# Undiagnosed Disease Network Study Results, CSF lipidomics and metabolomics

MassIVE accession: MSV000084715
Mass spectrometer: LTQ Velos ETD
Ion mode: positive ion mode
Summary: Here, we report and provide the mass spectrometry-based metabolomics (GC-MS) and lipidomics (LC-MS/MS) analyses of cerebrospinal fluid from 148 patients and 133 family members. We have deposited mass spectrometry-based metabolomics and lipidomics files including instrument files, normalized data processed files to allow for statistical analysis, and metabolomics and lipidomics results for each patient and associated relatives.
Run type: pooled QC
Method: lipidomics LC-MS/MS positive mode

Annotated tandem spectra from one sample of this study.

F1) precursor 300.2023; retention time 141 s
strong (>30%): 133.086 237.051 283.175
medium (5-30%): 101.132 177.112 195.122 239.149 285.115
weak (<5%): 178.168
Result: Hexaethylene glycol, OCCOCCOCCOCCOCCOCCO; C12H26O7, [M+NH4]+. No standard was run. Likely class: Organooxygen compounds. Estimated probability 0.95.
Ranked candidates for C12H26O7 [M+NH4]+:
  Hexaethylene glycol, OCCOCCOCCOCCOCCOCCO (95%)
  none of these (5%)

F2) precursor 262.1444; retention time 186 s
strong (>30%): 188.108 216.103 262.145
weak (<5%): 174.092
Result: Ion formula C15H20NO3+; adduct and structure open. Estimated probability 0.98.

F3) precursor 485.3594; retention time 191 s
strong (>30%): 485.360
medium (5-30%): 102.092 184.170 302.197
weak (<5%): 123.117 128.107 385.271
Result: Main product ions: 184.170 C11H22NO+, 102.092 C5H12NO+. C26H49N2O6+; most likely C26H48N2O6 as [M+H]+. No structure assigned. Likely class: Piperidines. Estimated probability 0.99.
Ranked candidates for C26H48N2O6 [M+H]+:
  CC1(C)CC(OC(=O)CCC(=O)OC2CC(C)(C)N(CCO)C(C)(C)C2)CC(C)(C)N1CCO (49%)
  CCON1C(C)(C)CC(OC(=O)CCC(=O)OC2CC(C)(C)N(OCC)C(C)(C)C2)CC1(C)C (5%)
  none of these (46%)

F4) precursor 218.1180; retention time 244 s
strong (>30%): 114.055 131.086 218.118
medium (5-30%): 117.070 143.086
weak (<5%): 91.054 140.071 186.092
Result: Ion formula C13H16NO2+; adduct and structure open. Estimated probability 0.99.

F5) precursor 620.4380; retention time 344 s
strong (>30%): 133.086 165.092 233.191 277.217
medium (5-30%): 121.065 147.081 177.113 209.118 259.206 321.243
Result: C32H62NO10+; most likely C32H58O10 as [M+NH4]+. No structure assigned. Likely class: Benzene and substituted derivatives. Estimated probability 1.00.
Ranked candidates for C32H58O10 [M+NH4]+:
  Igepal CA, CC(C)(C)CC(C)(C)c1ccc(OCCOCCOCCOCCOCCOCCOCCOCCOCCO)cc1 (44%)
  CCCCCCCCc1ccc(OCCOCCOCCOCCOCCOCCOCCOCCOCCO)cc1 (14%)
  none of these (42%)

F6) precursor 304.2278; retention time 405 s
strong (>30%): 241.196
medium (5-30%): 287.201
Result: Fragments: 287.201 C19H27O2+, 241.196 C18H25+. Ion formula C19H30NO2+; adduct and structure open. Estimated probability 0.99.

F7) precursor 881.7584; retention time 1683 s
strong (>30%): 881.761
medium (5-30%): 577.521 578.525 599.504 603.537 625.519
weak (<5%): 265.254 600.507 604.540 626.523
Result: C55H102NaO6+; most likely C55H102O6 as [M+Na]+. No structure assigned. Likely class: Glycerolipids. Estimated probability 0.96.

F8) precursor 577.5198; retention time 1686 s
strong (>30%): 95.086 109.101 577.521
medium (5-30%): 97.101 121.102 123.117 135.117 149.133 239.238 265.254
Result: Ion formula C37H69O4+; adduct and structure open. Likely class: Glycerolipids. Estimated probability 1.00. Co-elutes with F7, which gives this ion as a fragment: possibly formed in the source.
